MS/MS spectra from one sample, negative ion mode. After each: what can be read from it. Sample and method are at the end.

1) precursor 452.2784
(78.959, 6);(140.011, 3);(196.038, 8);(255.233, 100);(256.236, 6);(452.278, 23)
lysophosphatidylethanolamine; LPE 16:0; C21H44NO7P; [M-H]-. Eluted at 2.2 min. Energy setting: 35.
Fragment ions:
452.278 C21H43NO7P- precursor
255.233 C16H31O2-
196.038 C5H11NO5P-
78.959 O3P-

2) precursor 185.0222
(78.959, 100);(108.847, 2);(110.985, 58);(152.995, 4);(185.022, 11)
The ion is C4H10O6P-. (p = 1.00). Eluted at 2.9 min. Energy setting: 35.
Fragment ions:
185.022 C4H10O6P- precursor
152.995 C3H6O5P- (CH4O lost)
110.985 CH4O4P- (C3H6O2 lost)
78.959 O3P-

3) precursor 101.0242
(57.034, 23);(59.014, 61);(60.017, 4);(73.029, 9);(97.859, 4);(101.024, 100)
The ion is C4H5O3-. (p = 1.00). Eluted at 2.2 min. Energy setting: 35.
Fragment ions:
101.024 C4H5O3- precursor
73.029 C3H5O2- (CO lost)
59.014 C2H3O2- (C2H2O lost)
57.034 C3H5O- (CO2 lost)

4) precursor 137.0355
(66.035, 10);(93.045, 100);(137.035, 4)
Likely formula C6H6N2O2 ([M-H]-, ion C6H5N2O2-). (p = 0.98). Eluted at 2.9 min. Energy setting: 35.
Candidates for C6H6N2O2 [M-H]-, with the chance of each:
Urocanic acid, O=C(O)C=Cc1cnc[nH]1: 26%
2-aminonicotinic acid, Nc1ncccc1C(=O)O: 5%
4-aminonicotinic acid, Nc1ccncc1C(=O)O: 5%
none of these: 64%
Fragment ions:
137.035 C6H5N2O2- precursor
93.045 C5H5N2- (CO2 lost)
66.035 C4H4N- (C2HNO2 lost)

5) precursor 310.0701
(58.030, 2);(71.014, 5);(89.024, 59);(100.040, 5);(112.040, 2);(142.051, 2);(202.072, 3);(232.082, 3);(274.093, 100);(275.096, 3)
Likely formula C11H17NO7 ([M+Cl]-, ion C11H17ClNO7-). (p = 0.90). Eluted at 2.8 min. Energy setting: 35.
Candidates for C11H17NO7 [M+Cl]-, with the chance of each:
CC(O)=NC1C2OCC(O2)C(O)C1OC(C)C(=O)O: 48%
CC(=O)NC1C2COC(O2)C(O)C1OC(C)C(=O)O: 3%
none of these: 49%
Fragment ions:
274.093 C11H16NO7- (HCl lost)
100.040 C4H6NO2-
89.024 C3H5O3-
71.014 C3H3O2-

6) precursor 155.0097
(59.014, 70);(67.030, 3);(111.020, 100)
The ion is C5H3N2O4-. (p = 1.00). Eluted at 2.4 min. Energy setting: 35.
Fragment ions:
111.020 C4H3N2O2- (CO2 lost)
59.014 C2H3O2- (C3N2O2 lost)

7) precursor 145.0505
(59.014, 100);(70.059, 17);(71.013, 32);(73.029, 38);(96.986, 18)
The ion is C6H9O4-. (p = 0.96). Eluted at 2.9 min. Energy setting: 35.
Fragment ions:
73.029 C3H5O2- (C3H4O2 lost)
71.013 C3H3O2- (C3H6O2 lost)
59.014 C2H3O2- (C4H6O2 lost)

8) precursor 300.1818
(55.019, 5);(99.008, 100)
Likely formula C15H27NO5 ([M-H]-, ion C15H26NO5-). (p = 0.97). Eluted at 2.9 min. Energy setting: 35.
Fragment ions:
99.008 C4H3O3-
55.019 C3H3O-

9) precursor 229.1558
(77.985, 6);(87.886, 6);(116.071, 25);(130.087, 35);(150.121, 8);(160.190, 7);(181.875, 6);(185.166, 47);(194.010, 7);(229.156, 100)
Likely formula C11H22N2O3 ([M-H]-, ion C11H21N2O3-). (p = 0.96). Eluted at 2.2 min. Energy setting: 35.
Candidates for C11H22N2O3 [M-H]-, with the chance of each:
Valylleucine, CC(C)CC(NC(=O)C(N)C(C)C)C(=O)O: 24%
ValylIsoleucine, CCC(C)C(NC(=O)C(N)C(C)C)C(=O)O: 15%
Leucylvaline, CC(C)CC(N)C(=O)NC(C(=O)O)C(C)C: 3%
none of these: 58%
Fragment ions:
229.156 C11H21N2O3- precursor
185.166 C10H21N2O- (CO2 lost)
130.087 C6H12NO2- (C5H9NO lost)
116.071 C5H10NO2-

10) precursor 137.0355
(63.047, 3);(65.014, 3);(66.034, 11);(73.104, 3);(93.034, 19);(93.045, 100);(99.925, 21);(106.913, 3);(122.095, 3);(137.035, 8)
Likely formula C6H6N2O2 ([M-H]-, ion C6H5N2O2-). (p = 0.97). Eluted at 1.8 min. Energy setting: 35.
Candidates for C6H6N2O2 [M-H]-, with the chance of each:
Urocanic acid, O=C(O)C=Cc1cnc[nH]1: 11%
2-aminonicotinic acid, Nc1ncccc1C(=O)O: 8%
none of these: 81%
Fragment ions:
137.035 C6H5N2O2- precursor
93.045 C5H5N2- (CO2 lost)
66.034 C4H4N- (C2HNO2 lost)

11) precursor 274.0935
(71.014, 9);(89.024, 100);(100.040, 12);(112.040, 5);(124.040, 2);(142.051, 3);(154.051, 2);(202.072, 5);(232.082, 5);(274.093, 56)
The ion is C11H16NO7-. Possibly formed in the source. (p = 1.00). Eluted at 2.8 min. Energy setting: 35.
Fragment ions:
274.093 C11H16NO7- precursor
232.082 C9H14NO6- (C2H2O lost)
202.072 C8H12NO5- (C3H4O2 lost)
112.040 C5H6NO2-
100.040 C4H6NO2-
89.024 C3H5O3-
71.014 C3H3O2-

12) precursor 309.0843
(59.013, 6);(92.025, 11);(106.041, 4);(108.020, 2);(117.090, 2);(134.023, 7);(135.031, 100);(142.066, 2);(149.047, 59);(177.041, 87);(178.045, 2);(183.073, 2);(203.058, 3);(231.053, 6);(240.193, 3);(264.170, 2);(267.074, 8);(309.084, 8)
The ion is C12H13N4O6-. (p = 1.00). Eluted at 1.7 min. Energy setting: 35.
Fragment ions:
309.084 C12H13N4O6- precursor
231.053 C10H7N4O3- (C2H6O3 lost)
177.041 C7H5N4O2-
149.047 C6H5N4O-
135.031 C5H3N4O-
106.041 C5H4N3-
92.025 C4H2N3-
59.013 C2H3O2-

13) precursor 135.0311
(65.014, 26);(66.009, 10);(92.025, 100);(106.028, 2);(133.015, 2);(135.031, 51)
The ion is C5H3N4O-. (p = 1.00). Eluted at 2.6 min. Energy setting: 35.
Fragment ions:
135.031 C5H3N4O- precursor
92.025 C4H2N3- (HNCO lost)
65.014 C3HN2- (C2H2N2O lost)

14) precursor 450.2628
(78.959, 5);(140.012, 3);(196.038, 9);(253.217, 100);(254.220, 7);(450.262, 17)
Fragments are those of a lysophosphatidylethanolamine. Mass fits LPE 16:1, C21H42NO7P, as [M-H]-. Eluted at 2.1 min. Energy setting: 35.
Fragment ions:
450.262 C21H41NO7P- precursor
253.217 C16H29O2-
196.038 C5H11NO5P-
78.959 O3P-

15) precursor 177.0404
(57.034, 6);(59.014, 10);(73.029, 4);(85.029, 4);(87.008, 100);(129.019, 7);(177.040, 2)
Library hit: 2-keto-3-deoxy-d-gluconic acid; C6H10O6; [M-H]-; O=C(O)C(=O)CC(O)C(O)CO. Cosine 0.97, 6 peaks. Eluted at 2.9 min. Energy setting: 35.
Fragment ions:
177.040 C6H9O6- precursor
129.019 C5H5O4- (CH4O2 lost)
87.008 C3H3O3- (C3H6O3 lost)
85.029 C4H5O2- (C2H4O4 lost)
73.029 C3H5O2-
59.014 C2H3O2- acetate or sugar cross-ring ion
57.034 C3H5O-

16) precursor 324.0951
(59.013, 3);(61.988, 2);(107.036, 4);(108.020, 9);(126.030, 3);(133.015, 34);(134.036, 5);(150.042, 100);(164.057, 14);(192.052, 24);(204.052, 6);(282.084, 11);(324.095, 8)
The ion is C12H14N5O6-. Likely class: Purine nucleosides. (p = 1.00). Eluted at 2.3 min. Energy setting: 35.
Fragment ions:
324.095 C12H14N5O6- precursor
282.084 C10H12N5O5- (C2H2O lost)
204.052 C8H6N5O2-
192.052 C7H6N5O2-
164.057 C6H6N5O-
150.042 C5H4N5O-
134.036 C6H4N3O-
108.020 C4H2N3O-
107.036 C4H3N4-

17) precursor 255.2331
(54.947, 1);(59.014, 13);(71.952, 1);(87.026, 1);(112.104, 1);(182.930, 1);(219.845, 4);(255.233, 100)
The ion is C16H31O2-. Possibly formed in the source. (p = 0.94). Eluted at 1.4 min. Energy setting: 35.
Fragment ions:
255.233 C16H31O2- precursor
59.014 C2H3O2-

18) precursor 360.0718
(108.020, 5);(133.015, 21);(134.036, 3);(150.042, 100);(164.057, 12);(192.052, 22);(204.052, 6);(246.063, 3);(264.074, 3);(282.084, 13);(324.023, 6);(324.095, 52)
Likely formula C12H15N5O6 ([M+Cl]-, ion C12H15ClN5O6-). (p = 0.98). Eluted at 2.2 min. Energy setting: 35.
Candidates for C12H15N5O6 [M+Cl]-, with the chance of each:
CC(=O)OCC1OC(n2cnc3c(=O)[nH]c(N)nc32)C(O)C1O: 18%
CC(=O)Nc1nc2c(ncn2C2OC(CO)C(O)C2O)c(=O)[nH]1: 6%
none of these: 76%
Fragment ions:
324.095 C12H14N5O6- (HCl lost)
282.084 C10H12N5O5- (C2H3ClO lost)
204.052 C8H6N5O2-
192.052 C7H6N5O2-
164.057 C6H6N5O-
150.042 C5H4N5O-
108.020 C4H2N3O-

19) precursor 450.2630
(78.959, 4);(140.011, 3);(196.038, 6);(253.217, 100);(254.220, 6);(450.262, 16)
[M-H]- of LPE 16:1, C21H42NO7P (rule-based lipid annotation). Eluted at 1.3 min. Energy setting: 35.
Fragment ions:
450.262 C21H41NO7P- precursor
253.217 C16H29O2-
196.038 C5H11NO5P-
78.959 O3P-

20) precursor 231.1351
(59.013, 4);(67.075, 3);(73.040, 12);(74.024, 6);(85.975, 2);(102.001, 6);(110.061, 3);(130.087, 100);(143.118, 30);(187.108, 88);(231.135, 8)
Likely formula C10H20N2O4 ([M-H]-, ion C10H19N2O4-). (p = 1.00). Eluted at 2.9 min. Energy setting: 35.
Candidates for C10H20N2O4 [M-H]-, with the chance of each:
Threonylleucine, CC(C)CC(NC(=O)C(N)C(C)O)C(=O)O: 30%
Thr-Ile, CCC(C)C(NC(=O)C(N)C(C)O)C(=O)O: 20%
none of these: 50%
Fragment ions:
231.135 C10H19N2O4- precursor
187.108 C8H15N2O3- (C2H4O lost)
143.118 C7H15N2O- (C3H4O3 lost)
130.087 C6H12NO2-
74.024 C2H4NO2-
73.040 C2H5N2O-

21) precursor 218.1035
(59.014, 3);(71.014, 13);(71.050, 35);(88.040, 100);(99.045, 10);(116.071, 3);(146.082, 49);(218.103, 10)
Neutral formula C9H17NO5 ([M-H]-); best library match pantothenic acid, SMILES CC(C)(CO)C(O)C(=O)NCCC(=O)O. Eluted at 2.8 min. Energy setting: 35.
Fragment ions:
218.103 C9H16NO5- precursor
146.082 C6H12NO3- (piece *NC(=O)C(O)C(C)(C)CO)
116.071 C5H10NO2-
99.045 C5H7O2-
88.040 C3H6NO2-
71.050 C4H7O- (piece *C(C)(C)CO)
71.014 C3H3O2-
59.014 C2H3O2- acetate or sugar cross-ring ion

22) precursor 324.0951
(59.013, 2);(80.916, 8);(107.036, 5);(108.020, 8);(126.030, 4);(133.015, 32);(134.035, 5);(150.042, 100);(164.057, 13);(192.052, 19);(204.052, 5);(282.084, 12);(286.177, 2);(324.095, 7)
Likely formula C12H15N5O6 ([M-H]-, ion C12H14N5O6-). Likely class: Purine nucleosides. (p = 0.99). Eluted at 2.7 min. Energy setting: 35.
Candidates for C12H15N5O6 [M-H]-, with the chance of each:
CC(=O)NC1=NC(=O)C2N=CN(C3OC(CO)C(O)C3O)C2=N1: 24%
CC(=O)OCC1OC(n2cnc3c(=O)[nH]c(N)nc32)C(O)C1O: 4%
none of these: 72%
Fragment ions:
324.095 C12H14N5O6- precursor
282.084 C10H12N5O5- (C2H2O lost)
204.052 C8H6N5O2-
192.052 C7H6N5O2-
164.057 C6H6N5O-
150.042 C5H4N5O-
134.035 C6H4N3O-
108.020 C4H2N3O-
107.036 C4H3N4-

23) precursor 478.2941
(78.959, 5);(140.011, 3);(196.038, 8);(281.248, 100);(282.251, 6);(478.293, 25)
Level 3: LPE 18:1 | C23H46NO7P | [M-H]-. The chain is known only by its carbons and double bonds. Eluted at 2.0 min. Energy setting: 35.
Fragment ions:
478.293 C23H45NO7P- precursor
281.248 C18H33O2-
196.038 C5H11NO5P-
78.959 O3P-

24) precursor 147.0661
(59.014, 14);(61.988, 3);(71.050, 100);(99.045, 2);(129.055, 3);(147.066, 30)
The ion is C6H11O4-. (p = 0.99). Eluted at 1.5 min. Energy setting: 35.
Fragment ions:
147.066 C6H11O4- precursor
71.050 C4H7O- (C2H4O3 lost)
59.014 C2H3O2- (C4H8O2 lost)

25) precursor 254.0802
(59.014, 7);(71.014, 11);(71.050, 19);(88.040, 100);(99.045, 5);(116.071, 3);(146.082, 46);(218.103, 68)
pantothenic acid, CC(C)(CO)C(O)C(=O)NCCC(=O)O; C9H17NO5, [M+Cl]-. No standard was run. (p = 0.97). Eluted at 2.9 min. Energy setting: 35.
Candidates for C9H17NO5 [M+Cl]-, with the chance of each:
pantothenic acid, CC(C)(CO)C(O)C(=O)NCCC(=O)O: 97%
none of these: 3%
Fragment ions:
218.103 C9H16NO5- (HCl lost)
146.082 C6H12NO3- (piece *NC(=O)C(O)C(C)(C)CO)
99.045 C5H7O2-
88.040 C3H6NO2-
71.050 C4H7O- (piece *C(C)(C)CO)
71.014 C3H3O2-
59.014 C2H3O2- acetate or sugar cross-ring ion

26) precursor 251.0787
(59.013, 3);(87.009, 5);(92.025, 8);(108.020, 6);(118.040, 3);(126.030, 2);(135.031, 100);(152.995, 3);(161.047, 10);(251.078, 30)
C10H12N4O4, seen as [M-H]-. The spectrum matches Deoxyinosine, O=c1[nH]cnc2c1ncn2C1CC(O)C(CO)O1 (MSI level 2). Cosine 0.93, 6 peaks. Eluted at 2.9 min. Energy setting: 35.
Fragment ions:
251.078 C10H11N4O4- precursor
161.047 C7H5N4O- (C3H6O3 lost)
135.031 C5H3N4O- (piece *n1cnc2c(=O)[nH]cnc21)
126.030 C4H4N3O2-
118.040 C6H4N3-
108.020 C4H2N3O-
92.025 C4H2N3-

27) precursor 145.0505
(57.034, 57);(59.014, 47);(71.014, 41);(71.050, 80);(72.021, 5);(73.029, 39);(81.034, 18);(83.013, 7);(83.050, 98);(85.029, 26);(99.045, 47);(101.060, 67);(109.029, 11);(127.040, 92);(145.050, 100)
Level 3: related to the [M-H]- ion of 3-Hydroxyglutaric acid, O=C(O)CC(O)CC(=O)O, with +CH2 -O (-1.9793 Da). Likely C6H10O4, observed as [M-H]-. The scaffold is a hypothesis. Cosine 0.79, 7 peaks. Eluted at 2.4 min. Energy setting: 35.
Fragment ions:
145.050 C6H9O4- precursor
127.040 C6H7O3- (H2O lost)
101.060 C5H9O2- (CO2 lost)
99.045 C5H7O2- (CH2O2 lost)
85.029 C4H5O2- (C2H4O2 lost)
83.050 C5H7O- (CH2O3 lost)
59.014 C2H3O2- (C4H6O2 lost)
57.034 C3H5O- (C3H4O3 lost)

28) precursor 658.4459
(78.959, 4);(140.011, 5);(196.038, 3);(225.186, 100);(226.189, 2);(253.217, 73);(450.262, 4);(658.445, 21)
Head-group and chain ions give phosphatidylethanolamine: PE 14:1_16:1, C35H66NO8P, [M-H]-. Chain lengths come from the fragments; sn-positions and double-bond positions are open. Eluted at 1.3 min. Energy setting: 35.
Fragment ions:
658.445 C35H65NO8P- precursor
253.217 C16H29O2-
225.186 C14H25O2-
140.011 C2H7NO4P-
78.959 O3P-

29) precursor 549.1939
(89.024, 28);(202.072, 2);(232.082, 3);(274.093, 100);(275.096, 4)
The ion is C22H33N2O14-. (p = 0.92). Eluted at 2.7 min. Energy setting: 35.
Fragment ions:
274.093 C11H16NO7-
89.024 C3H5O3-

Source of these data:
Organism or sample type: Vibrio cholerae
MS platform: Thermo Fusion Orbitrap
Material: bacterial cells
Method: hilic neg
Strain: N16961 background
Run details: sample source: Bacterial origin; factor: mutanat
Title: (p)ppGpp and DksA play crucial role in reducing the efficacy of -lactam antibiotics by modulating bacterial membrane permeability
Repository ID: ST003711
